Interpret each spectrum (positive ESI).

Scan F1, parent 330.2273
151.112,3
169.086,48 [C9H13O3+]
181.086,9 [C10H13O3+]
197.081,34
223.133,4
231.138,3
249.149,96 [C15H21O3+ loss of C2H11NO2]
250.152,9
267.159,100 [C15H23O4+ loss of C2H9NO]
268.163,9
285.170,57 [C15H25O5+ loss of C2H7N]
286.173,5
Result: Ion C17H32NO5+, likely [M+NH4]+ of C17H28O5; structure open. Observed at 219 s.

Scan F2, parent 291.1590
111.081,6 [C7H11O+]
120.066,4
123.080,49 [C8H11O+]
139.039,5 [C7H7O3+]
139.075,14 [C8H11O2+]
153.128,4
167.070,100 [C9H11O3+]
168.073,5
169.086,18 [C9H13O3+]
179.107,4 [C11H15O2+]
235.097,8 [C13H15O4+ loss of C4H8]
291.159,33 [C17H23O4+ (precursor)]
Result: The ion is C17H23O4+. Likely class: Pyrans. Observed at 223 s.
Ranked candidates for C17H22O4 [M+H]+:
- CC=C(C)C=C(C)C(=O)C(C)c1oc(=O)c(C)c(O)c1C (in silico), p=16%
- not listed, p=84%

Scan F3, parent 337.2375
107.086,7 [C8H11+]
109.065,100 [C7H9O+]
110.068,4
139.112,22 [C9H15O+]
167.107,30 [C10H15O2+]
Result: The ion is C20H33O4+. Observed at 224 s.

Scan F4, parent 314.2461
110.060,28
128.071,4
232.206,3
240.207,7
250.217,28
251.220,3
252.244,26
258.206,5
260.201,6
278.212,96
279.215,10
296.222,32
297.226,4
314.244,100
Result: Not annotated. Observed at 225 s.

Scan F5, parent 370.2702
212.201,4 [C13H26NO+]
268.238,100 [C15H30N3O+]
269.242,8
296.234,4 [C16H30N3O2+ loss of C3H6O2]
308.270,18 [C18H34N3O+ loss of CH2O3]
352.260,10 [C19H34N3O3+ loss of H2O]
370.270,85 [C19H36N3O4+ (precursor)]
Result: Ion formula probably C19H36N3O4+. Observed at 226 s.

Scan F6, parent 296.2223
110.060,64 [C6H8NO+]
112.076,4 [C6H10NO+]
123.081,4 [C8H11O+]
128.071,6 [C6H10NO2+]
150.091,3
162.092,3
178.053,4
196.079,20
232.206,16 [C16H26N+ loss of CH2O2 + H2O]
239.162,8
250.217,36 [C16H28NO+ loss of CH2O2]
251.220,4
260.201,19 [C17H26NO+ loss of 2 H2O]
261.149,3
278.212,100 [C17H28NO2+ loss of H2O]
279.215,9
296.221,5 [C17H30NO3+ (precursor)]
Result: The ion is C17H30NO3+. Possibly an in-source product of F4. Observed at 228 s.

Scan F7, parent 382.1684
105.070,9 [C8H9+]
107.086,21 [C8H11+]
115.039,6 [C5H7O3+]
117.070,9 [C9H9+]
119.086,15 [C9H11+]
122.027,7 [C3H8NO2S+]
123.081,6 [C8H11O+]
125.042,20 [C7H9S+]
127.039,25 [C6H7O3+]
129.070,5 [C10H9+]
131.086,6 [C10H11+]
133.101,5 [C10H13+]
135.081,9 [C9H11O+]
143.086,10 [C11H11+]
145.101,15 [C11H13+]
151.057,7 [C9H11S+]
153.091,8 [C9H13O2+]
155.086,6 [C12H11+]
165.091,25 [C10H13O2+]
169.101,12 [C13H13+]
171.117,7 [C13H15+]
183.102,7 [C10H15O3+]
185.132,5 [C14H17+]
197.132,19 [C15H17+]
215.143,12 [C15H19O+]
225.128,9 [C16H17O+]
243.138,18 [C16H19O2+]
257.100,6 [C16H17OS+]
260.165,7 [C16H22NO2+]
261.149,11 [C16H21O3+]
278.175,29 [C16H24NO3+]
293.121,6 [C16H21O3S+ loss of C3H7NO2]
336.163,8 [C18H26NO3S+ loss of CH2O2]
364.158,10 [C19H26NO4S+ loss of H2O]
364.259,6
382.169,100 [C19H28NO5S+ (precursor)]
Result: Ion C19H28NO5S+, likely [M+H]+ of C19H27NO5S; structure open. Observed at 228 s.

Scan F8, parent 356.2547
107.086,3 [C8H11+]
109.065,9 [C7H9O+]
111.044,1 [C6H7O2+]
111.080,2 [C7H11O+]
119.086,2 [C9H11+]
121.065,1 [C8H9O+]
121.101,2 [C9H13+]
123.080,3 [C8H11O+]
130.098,7 [C5H12N3O+]
131.086,2 [C10H11+]
133.101,2 [C10H13+]
135.081,2 [C9H11O+]
137.096,1 [C9H13O+]
139.039,2 [C7H7O3+]
139.075,2 [C8H11O2+]
139.112,1 [C9H15O+]
145.101,1 [C11H13+]
147.080,1 [C10H11O+]
147.117,1 [C11H15+]
149.096,2 [C10H13O+]
153.127,3 [C10H17O+]
161.096,2 [C11H13O+]
163.075,2 [C10H11O2+]
165.055,2 [C9H9O3+]
167.107,4 [C10H15O2+]
174.124,7 [C7H16N3O2+]
179.070,2 [C10H11O3+]
181.122,2 [C11H17O2+]
228.171,1 [C11H22N3O2+]
242.186,5 [C12H24N3O2+]
245.117,4
246.121,3
302.223,2 [C18H28N3O+ loss of 3 H2O]
338.244,18 [C18H32N3O3+ loss of H2O]
338.267,2
356.255,100 [C18H34N3O4+ (precursor)]
Result: Ion formula probably C18H34N3O4+. Observed at 229 s.

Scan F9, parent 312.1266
105.070,5 [C8H9+]
107.086,5 [C8H11+]
113.060,6 [C6H9O2+]
117.070,7 [C9H9+]
119.086,5 [C9H11+]
123.081,6 [C8H11O+]
125.042,10 [C7H9S+]
131.086,41 [C10H11+]
133.101,7 [C10H13+]
135.026,11 [C8H7S+]
135.080,6 [C9H11O+]
143.086,13 [C11H11+]
145.101,32 [C11H13+]
147.117,5 [C11H15+]
148.112,7 [C10H14N+]
149.042,6 [C9H9S+]
149.096,5 [C10H13O+]
153.128,15 [C10H17O+]
163.058,100 [C10H11S+]
165.073,7 [C10H13S+]
177.073,61 [C11H13S+]
179.089,11 [C11H15S+]
191.107,30 [C12H15O2+]
200.074,6 [C9H14NO2S+]
205.068,30 [C12H13OS+]
208.133,16 [C12H18NO2+]
223.079,71 [C12H15O2S+ loss of C3H7NO2]
225.094,30 [C12H17O2S+ loss of C3H5NO2]
249.094,5 [C14H17O2S+ loss of CH5NO2]
266.081,17
266.121,13 [C14H20NO2S+ loss of CH2O2]
268.097,6
280.191,6
293.222,5
294.076,21
312.127,100 [C15H22NO4S+ (precursor)]
Result: Ion C15H22NO4S+, likely [M+H]+ of C15H21NO4S; structure open. Observed at 230 s.

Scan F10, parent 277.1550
106.065,8 [C7H8N+]
160.112,4
162.128,100 [C11H16N+]
163.131,7
172.112,5 [C12H14N+]
186.128,4
188.107,15 [C12H14NO+ loss of C3H7NO2]
204.138,20 [C13H18NO+ loss of C2H3NO2]
214.123,35 [C14H16NO+ loss of CH5NO2]
218.118,20 [C13H16NO2+ loss of C2H5NO]
231.149,6 [C14H19N2O+ loss of CH2O2]
242.118,12 [C15H16NO2+ loss of H2O + NH3]
260.128,71 [C15H18NO3+ loss of NH3]
261.132,8
Result: Ion C15H21N2O3+, likely [M+H]+ of C15H20N2O3; structure open. Observed at 230 s.

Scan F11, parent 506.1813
102.055,11 [C4H8NO2+]
109.065,4
120.066,29 [C4H10NO3+]
123.080,4 [C8H11O+]
129.070,5 [C10H9+]
141.070,24 [C11H9+]
143.086,5 [C11H11+]
145.065,5 [C10H9O+]
155.085,4 [C12H11+]
157.065,4 [C11H9O+]
166.050,8 [C8H8NO3+]
169.065,36 [C12H9O+]
171.081,20 [C12H11O+]
191.034,5 [C10H7O4+]
199.075,9 [C13H11O2+]
206.082,5 [C11H12NO3+]
217.050,7 [C12H9O4+]
242.186,4
285.091,32 [C20H13O2+]
286.095,4
303.102,17 [C20H15O3+]
315.138,6 [C22H19O2+]
317.117,18 [C21H17O3+]
327.102,45 [C22H15O3+]
328.105,6
331.133,6 [C22H19O3+]
341.118,17 [C23H17O3+]
345.112,48 [C22H17O4+]
346.116,8
359.128,33 [C23H19O4+]
360.130,4
369.113,14 [C24H17O4+]
387.123,100 [C24H19O5+]
388.126,17
488.171,8 [C28H26NO7+ loss of H2O]
506.181,36 [C28H28NO8+ (precursor)]
Result: Ion formula probably C28H28NO8+. Observed at 231 s.

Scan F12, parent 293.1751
105.070,62 [C8H9+]
107.086,40 [C8H11+]
109.065,19 [C7H9O+]
111.081,39
117.070,26 [C9H9+]
119.086,50 [C9H11+]
121.065,54 [C8H9O+]
121.101,17 [C9H13+]
123.081,29 [C8H11O+]
129.070,29 [C10H9+]
131.086,62 [C10H11+]
133.101,68 [C10H13+]
135.081,37 [C9H11O+]
137.096,17
139.075,60
143.086,51 [C11H11+]
145.101,45 [C11H13+]
147.081,100 [C10H11O+]
147.117,26 [C11H15+]
149.096,23 [C10H13O+]
157.086,20
157.101,20 [C12H13+]
159.117,39 [C12H15+]
161.096,65 [C11H13O+]
171.117,37 [C13H15+]
173.133,31 [C13H17+]
175.112,17 [C12H15O+]
183.117,27 [C14H15+]
197.132,21 [C15H17+ loss of C2H8O4]
199.112,26 [C14H15O+ loss of C3H10O3]
201.127,50 [C14H17O+ loss of C3H8O3]
211.148,19 [C16H19+ loss of CH6O4]
215.143,33 [C15H19O+ loss of C2H6O3]
217.123,20
219.138,35 [C14H19O2+ loss of C3H6O2]
275.164,17 [C17H23O3+ loss of H2O]
Result: Level 3: related to the [M+H]+ ion of Verrucarol, CC1=CC2OC3CC(O)C(C)(C2(CO)CC1)C31CO1, with +C2H2 (+26.0157 Da). So [M+H]+ of C17H24O4. Probably C2H2 more (two carbons and a double bond); the site is not known. The scaffold is a hypothesis. Observed at 233 s.

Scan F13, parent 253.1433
109.101,6 [C8H13+]
123.080,12 [C8H11O+]
137.096,33 [C9H13O+]
139.039,9 [C7H7O3+]
165.091,51 [C10H13O2+ loss of C4H8O2]
183.102,100 [C10H15O3+ loss of C4H6O]
184.105,5
208.109,3
209.117,13 [C12H17O3+ loss of C2H4O]
211.144,4
235.133,18 [C14H19O3+ loss of H2O]
253.143,65 [C14H21O4+ (precursor)]
Result: Ion C14H21O4+, likely [M+H]+ of C14H20O4; structure open. Observed at 236 s.
Ranked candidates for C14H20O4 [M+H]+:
- Flavesone, CC(C)C(=O)C1C(=O)C(C)(C)C(=O)C(C)(C)C1=O, p=30%
- COC1=C(C)C(=O)C(C(=O)C(C)C)C(=O)C1(C)C, p=5%
- not listed, p=65%

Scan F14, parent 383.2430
101.060,13 [C5H9O2+]
107.049,4
107.086,17 [C8H11+]
109.065,16 [C7H9O+]
109.101,22 [C8H13+]
111.080,4
119.086,5
121.101,13 [C9H13+]
123.080,8
123.117,7 [C9H15+]
125.060,12 [C7H9O2+]
125.096,23 [C8H13O+]
127.112,13 [C8H15O+]
133.101,4
135.080,5
135.117,16 [C10H15+]
137.060,7 [C8H9O2+]
137.096,4
137.133,14 [C10H17+]
139.112,5 [C9H15O+]
147.117,4
149.096,7 [C10H13O+]
151.148,5 [C11H19+]
153.127,100 [C10H17O+]
154.131,5
159.081,9 [C11H11O+]
159.117,4
161.133,6
165.091,4 [C10H13O2+]
165.128,92 [C11H17O+]
166.131,5
171.138,33 [C10H19O2+]
177.091,9 [C11H13O2+]
183.138,15 [C11H19O2+]
195.102,5 [C11H15O3+]
303.195,8 [C19H27O3+ loss of C2H8O3]
Result: [M+H]+ of C21H34O6. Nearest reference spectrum Pteridic Acid F, C12(CC(O)C(CC)C(C)O1)OC(C(C)C=CC=CC(=O)O)C(C)C(O)C2C; the fit is partial, so an isomer is as likely. Could also be CCC1C(O)CC2(OC1C)OC(C(C)=CC=CCC(=O)O)C(C)C(O)C2C. Belongs to Fatty Acyls. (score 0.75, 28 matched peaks). Observed at 237 s.

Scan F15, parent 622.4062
105.070,1 [C8H9+]
109.065,1 [C7H9O+]
119.086,1 [C9H11+]
130.097,2 [C5H12N3O+]
131.086,1 [C10H11+]
133.086,1
133.101,1 [C10H13+]
135.080,1 [C9H11O+]
145.065,1 [C10H9O+]
145.101,1 [C11H13+]
174.124,3 [C7H16N3O2+]
231.138,1 [C15H19O2+]
242.186,3 [C12H24N3O2+]
243.190,1
244.165,2 [C11H22N3O3+]
270.181,1 [C13H24N3O3+]
288.192,3 [C13H26N3O4+]
338.244,1 [C18H32N3O3+]
356.255,2 [C18H34N3O4+]
384.249,1 [C19H34N3O5+]
423.223,1
428.275,1 [C21H38N3O6+]
446.286,1 [C21H40N3O7+]
496.338,1 [C26H46N3O6+]
506.228,1
507.233,1
516.330,1 [C25H46N3O8+]
524.333,1 [C27H46N3O7+ loss of C6H10O]
586.386,1 [C33H52N3O6+ loss of 2 H2O]
604.345,1
604.396,11 [C33H54N3O7+ loss of H2O]
605.399,2
612.840,1
622.407,100 [C33H56N3O8+ (precursor)]
Result: Ion formula probably C33H56N3O8+. Observed at 238 s.

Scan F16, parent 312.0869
238.086,19 [C15H12NO2+ loss of C2H2O3]
251.058,8
266.081,100 [C16H12NO3+ loss of CH2O2]
267.085,10
294.076,49 [C17H12NO4+ loss of H2O]
295.080,5
295.107,4
312.087,10 [C17H14NO5+ (precursor)]
Result: Ion C17H14NO5+, likely [M+H]+ of C17H13NO5; structure open. Observed at 242 s.

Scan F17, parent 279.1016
183.044,3
215.086,4
233.096,5 [C17H13O+ loss of CH2O2]
243.081,13 [C18H11O+ loss of 2 H2O]
261.091,100 [C18H13O2+ loss of H2O]
262.094,8
279.102,25 [C18H15O3+ (precursor)]
Result: The ion is C18H15O3+. Observed at 244 s.

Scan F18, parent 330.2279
107.086,12 [C8H11+]
109.065,27 [C7H9O+]
111.080,11 [C7H11O+]
121.101,8 [C9H13+]
127.075,6 [C7H11O2+]
131.086,9 [C10H11+]
133.101,6 [C10H13+]
135.080,22 [C9H11O+]
137.096,6 [C9H13O+]
139.075,15 [C8H11O2+]
147.117,7 [C11H15+]
149.096,31 [C10H13O+]
151.112,11 [C10H15O+]
157.086,6 [C8H13O3+]
159.081,7 [C11H11O+]
159.117,5 [C12H15+]
161.133,5 [C12H17+]
167.107,20 [C10H15O2+]
175.148,7 [C13H19+]
177.091,49 [C11H13O2+]
185.132,6 [C14H17+]
195.102,36
199.148,10 [C15H19+]
203.143,9 [C14H19O+]
213.112,16 [C11H17O4+]
213.164,6 [C16H21+]
217.159,18 [C15H21O+]
221.154,44 [C14H21O2+]
231.174,9 [C16H23O+ loss of CH9NO4]
235.169,6 [C15H23O2+ loss of C2H9NO3]
239.164,54 [C14H23O3+ loss of C3H9NO2]
241.159,19 [C17H21O+ loss of H11NO4]
259.169,53 [C17H23O2+ loss of H9NO3]
277.180,100 [C17H25O3+ loss of 2 H2O + NH3]
278.183,8
295.190,39 [C17H27O4+ loss of H2O + NH3]
Result: Ion C17H32NO5+, likely [M+NH4]+ of C17H28O5; structure open. Observed at 250 s.

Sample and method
Sample origin: Streptomyces sp.
Acquired on: Q Exactive
This injection: material: culture extract; extract: methanol; method: C18 reversed phase, positive mode DDA, Q Exactive; medium: ISP-2 agar; time: 14 days
Dataset: 100 actinobacteria strains in ISP-2 media
